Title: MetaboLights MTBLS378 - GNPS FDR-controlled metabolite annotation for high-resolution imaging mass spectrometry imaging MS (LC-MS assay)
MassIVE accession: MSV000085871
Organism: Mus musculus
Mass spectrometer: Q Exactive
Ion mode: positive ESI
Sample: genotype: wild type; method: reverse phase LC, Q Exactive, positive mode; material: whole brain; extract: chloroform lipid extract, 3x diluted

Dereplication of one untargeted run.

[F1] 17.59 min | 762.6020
57.071	5	C4H9+
60.082	3
67.055	4
69.071	4	C5H9+
71.086	4	C5H11+
81.071	5	C6H9+
83.086	4	C6H11+
85.102	3
86.097	13	C5H12N+
95.086	8	C7H11+
97.102	3
109.102	4
121.101	3
125.000	6	C2H6O4P+
135.117	2
184.073	100
185.077	12
186.078	14
187.081	3
577.519	33	C37H69O4+ (C5H16NO4P lost)
600.556	3
762.600	42	C42H85NO8P+ precursor
Call: phosphatidylcholine; PC 34:0; C42H84NO8P; [M+H]+.

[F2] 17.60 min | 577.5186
55.055	6	C4H7+
57.071	16	C4H9+
67.055	9	C5H7+
69.071	13	C5H9+
71.086	12	C5H11+
79.055	2	C6H7+
81.071	15	C6H9+
83.086	12	C6H11+
85.065	1	C5H9O+
85.102	8	C6H13+
93.070	3	C7H9+
95.086	20	C7H11+
97.102	8	C7H13+
107.086	2	C8H11+
109.102	10	C8H13+
111.117	2	C8H15+
121.101	4	C9H13+
123.117	3	C9H15+
135.117	3	C10H15+
137.132	1	C10H17+
149.132	1	C11H17+
577.519	100	C37H69O4+ precursor
Call: The ion is C37H69O4+. Class: Glycerolipids. (p = 1.00)

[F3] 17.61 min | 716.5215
55.055	14	C4H7+
57.071	13	C4H9+
67.055	26	C5H7+
69.071	36	C5H9+
71.086	9	C5H11+
81.071	42	C6H9+
83.086	34	C6H11+
93.070	11	C7H9+
95.086	48	C7H11+
97.102	24	C7H13+
107.086	9	C8H11+
109.102	29	C8H13+
111.117	10	C8H15+
121.101	24	C9H13+
123.117	9	C9H15+
135.117	18	C10H15+
155.010	7	C3H8O5P+
184.073	12
237.079	48	C15H11NO2+•
576.505	8
577.514	100
603.534	78
Call: The ion is C39H75NO8P+. Class: Glycerophospholipids. (p = 0.94)

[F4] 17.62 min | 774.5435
55.055	12	C4H7+
67.055	26	C5H7+
69.071	20	C5H9+
79.055	15	C6H7+
81.071	28	C6H9+
83.086	13	C6H11+
91.054	14	C7H7+
93.070	20	C7H9+
95.086	24	C7H11+
97.102	9	C7H13+
105.070	8	C8H9+
107.086	11	C8H11+
109.102	12	C8H13+
119.086	9	C9H11+
121.101	7	C9H13+
131.086	9	C10H11+
133.102	9	C10H13+
184.073	47
387.289	26	C25H39O3+
388.261	29	C20H39NO4P+
633.523	31
774.543	100	C45H77NO7P+ precursor
Call: The ion is C45H77NO7P+. Class: Glycerophospholipids. (p = 1.00)

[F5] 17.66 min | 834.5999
60.082	3
86.097	15	C5H12N+
104.107	1
125.000	7	C2H6O4P+
184.073	100
834.601	34	C48H85NO8P+ precursor
Call: Fragments are those of a phosphatidylcholine. Mass fits PC 40:6, C48H84NO8P, as [M+H]+. Only the total of carbons and double bonds is known.

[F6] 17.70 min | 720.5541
60.082	2
86.097	11	C5H12N+
104.107	1
125.000	5	C2H6O4P+
184.073	100
720.554	37	C39H79NO8P+ precursor
Call: phosphatidylcholine; PC 31:0; C39H78NO8P; [M+H]+.

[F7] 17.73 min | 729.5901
60.082	3
86.097	11	C5H12N+
104.107	1
125.000	5	C2H6O4P+
184.073	100
729.591	31	C41H82N2O6P+ precursor
Call: Lipid: SM 36:2;O2 (C41H81N2O6P, [M+H]+).

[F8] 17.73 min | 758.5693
60.082	3
86.097	13	C5H12N+
104.107	1
125.000	5	C2H6O4P+
184.074	100
758.570	34	C42H81NO8P+ precursor
Call: Lipid: PC 34:2 (C42H80NO8P, [M+H]+).

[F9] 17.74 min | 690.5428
57.071	6	C4H9+
60.082	2
67.055	4
69.071	5	C5H9+
71.086	6	C5H11+
81.070	6	C6H9+
83.086	5	C6H11+
85.102	5	C6H13+
86.097	12	C5H12N+
95.086	8	C7H11+
97.102	4	C7H13+
104.108	3
109.102	5	C8H13+
121.102	2
125.000	6	C2H6O4P+
135.118	3
184.073	100
185.077	19
186.078	11
551.496	18
577.518	42
580.532	3
Call: Level 3: PC O-30:1 | C38H76NO7P | [M+H]+.

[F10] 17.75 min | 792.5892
57.071	3
60.082	4
67.055	5	C5H7+
69.071	4	C5H9+
71.050	3
79.055	3
81.071	5	C6H9+
83.086	4	C6H11+
86.097	15	C5H12N+
87.100	3
91.055	4
93.070	3
95.086	3
97.102	4
119.086	3
125.000	7	C2H6O4P+
184.073	100
185.077	23
186.078	8
313.273	2
454.294	2
653.546	15
Call: ether phosphatidylcholine; PC O-38:6; C46H82NO7P; [M+H]+.

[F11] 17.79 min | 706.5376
55.055	3
57.071	11	C4H9+
60.082	2
67.055	7	C5H7+
69.071	8	C5H9+
71.086	9	C5H11+
81.071	11	C6H9+
83.086	10	C6H11+
85.102	7	C6H13+
86.097	11
95.086	15	C7H11+
97.102	6	C7H13+
109.102	8	C8H13+
121.101	4	C9H13+
123.117	4
125.000	4	C2H6O4P+
135.117	4	C10H15+
169.026	5	C4H10O5P+
184.073	100
185.077	6
577.519	87
706.544	22	C38H77NO8P+ precursor
Call: Tentative composition C38H77NO8P+. (p = 0.76)

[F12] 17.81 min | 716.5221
57.071	1
60.082	2
67.055	1
69.071	1
81.070	2
83.086	1
86.097	11	C5H12N+
87.100	1
95.086	2
97.102	1
104.107	2
125.000	5	C2H6O4P+
184.073	100
185.077	12
577.509	5
603.534	5
Call: The ion is C39H75NO8P+. Class: Glycerophospholipids. (p = 0.99)

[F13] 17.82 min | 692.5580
57.071	2
60.082	3
71.086	1
81.070	1
86.097	12	C5H12N+
87.100	3
104.108	2
125.000	5	C2H6O4P+
184.073	100
185.077	28
186.078	12
551.502	3
579.526	6
Call: Lipid: PC O-30:0 (C38H78NO7P, [M+H]+).

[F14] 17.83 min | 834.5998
60.082	3
86.097	15	C5H12N+
104.107	1
125.000	6	C2H6O4P+
184.073	100
834.601	33	C48H85NO8P+ precursor
Call: Fragments are those of a phosphatidylcholine. Mass fits PC 40:6, C48H84NO8P, as [M+H]+.

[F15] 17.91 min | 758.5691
60.082	3
86.097	12	C5H12N+
104.107	1
125.000	5	C2H6O4P+
184.073	100
758.570	36	C42H81NO8P+ precursor
Call: Lipid: PC 34:2 (C42H80NO8P, [M+H]+).

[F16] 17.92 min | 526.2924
57.034	3
67.055	17	C5H7+
79.055	16	C6H7+
81.071	14	C6H9+
89.060	5
91.055	15	C7H7+
93.070	17	C7H9+
95.086	9	C7H11+
105.070	8	C8H9+
107.086	7	C8H11+
109.102	3
117.070	5	C9H9+
119.086	10	C9H11+
121.102	5	C9H13+
129.070	4
131.086	8	C10H11+
133.086	3
133.101	6	C10H13+
145.101	5	C11H13+
147.116	3
385.274	100
526.292	77	C27H45NO7P+ precursor
Call: [M+H]+ of LPE 22:6, C27H44NO7P (rule-based lipid annotation).

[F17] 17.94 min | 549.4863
55.055	5	C4H7+
57.071	13	C4H9+
67.055	8	C5H7+
69.071	10	C5H9+
71.086	10	C5H11+
79.055	2	C6H7+
81.071	13	C6H9+
83.086	9	C6H11+
85.066	1	C5H9O+
85.102	6	C6H13+
93.070	3	C7H9+
95.086	15	C7H11+
97.102	6	C7H13+
107.086	2	C8H11+
109.102	6	C8H13+
111.117	2	C8H15+
121.101	4	C9H13+
123.117	3	C9H15+
135.117	3	C10H15+
137.132	1	C10H17+
149.133	1	C11H17+
549.488	100	C35H65O4+ precursor
Call: Ion C35H65O4+, likely [M+H-H2O]+ of C35H66O5; structure open. Class: Glycerolipids. (p = 0.97)

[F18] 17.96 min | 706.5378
57.071	2
60.082	2
67.055	1
69.071	1
71.086	1
81.071	1
83.086	2
86.097	10	C5H12N+
95.086	3
97.102	1
104.107	1
109.101	2
125.000	4	C2H6O4P+
184.073	100
185.077	2
282.280	2
283.283	3
577.519	16	C37H69O4+ (CH8NO4P lost)
706.535	35	C38H77NO8P+ precursor
Call: phosphatidylcholine; PC 30:0; C38H76NO8P; [M+H]+. Sum composition; the individual chains are not resolved.

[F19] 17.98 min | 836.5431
67.055	15	C5H7+
69.071	6	C5H9+
71.086	14	C5H11+
79.055	13	C6H7+
81.071	15	C6H9+
85.102	11	C6H13+
86.097	11
91.054	14	C7H7+
93.070	12	C7H9+
95.086	18	C7H11+
97.102	6	C7H13+
105.070	9	C8H9+
109.102	8	C8H13+
117.070	7	C9H9+
119.086	8	C9H11+
131.086	9	C10H11+
184.073	77
185.077	8
264.269	19	C18H34N+
651.535	100
738.624	11
836.555	36	C46H79NO10P+ precursor
Call: Level 3: PS 40:6 | C46H78NO10P | [M+H]+.

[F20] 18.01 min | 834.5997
60.082	4
86.097	18	C5H12N+
104.107	1
125.000	8	C2H6O4P+
184.073	100
834.600	30	C48H85NO8P+ precursor
Call: Lipid: PC 40:6 (C48H84NO8P, [M+H]+).

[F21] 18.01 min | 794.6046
60.082	3
86.097	14	C5H12N+
87.100	2
104.107	2
125.000	7	C2H6O4P+
184.073	100
185.077	13
Call: Lipid: PC O-38:5 (C46H84NO7P, [M+H]+).

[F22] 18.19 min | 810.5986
60.082	3
86.097	15	C5H12N+
104.107	1
125.000	6	C2H6O4P+
184.073	100
810.601	35	C46H85NO8P+ precursor
Call: Level 3: PC 38:4 | C46H84NO8P | [M+H]+.

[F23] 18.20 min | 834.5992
60.082	3
86.097	15	C5H12N+
104.107	1
125.000	6	C2H6O4P+
184.073	100
834.601	38	C48H85NO8P+ precursor
Call: [M+H]+ of PC 40:6, C48H84NO8P (rule-based lipid annotation).

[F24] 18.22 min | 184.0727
60.082	7	C3H10N+ (C2H5O4P lost)
86.097	31	C5H12N+ (H3PO4 lost)
104.107	1
125.000	18	C2H6O4P+ (C3H9N lost)
184.073	100
Call: The ion is C5H15NO4P+. May be an in-source fragment. (p = 1.00)

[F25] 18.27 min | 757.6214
60.082	2
86.097	11	C5H12N+
104.107	2
125.000	5	C2H6O4P+
184.073	100
757.623	31	C43H86N2O6P+ precursor
Call: Level 3: SM 38:2;O2 | C43H85N2O6P | [M+H]+.
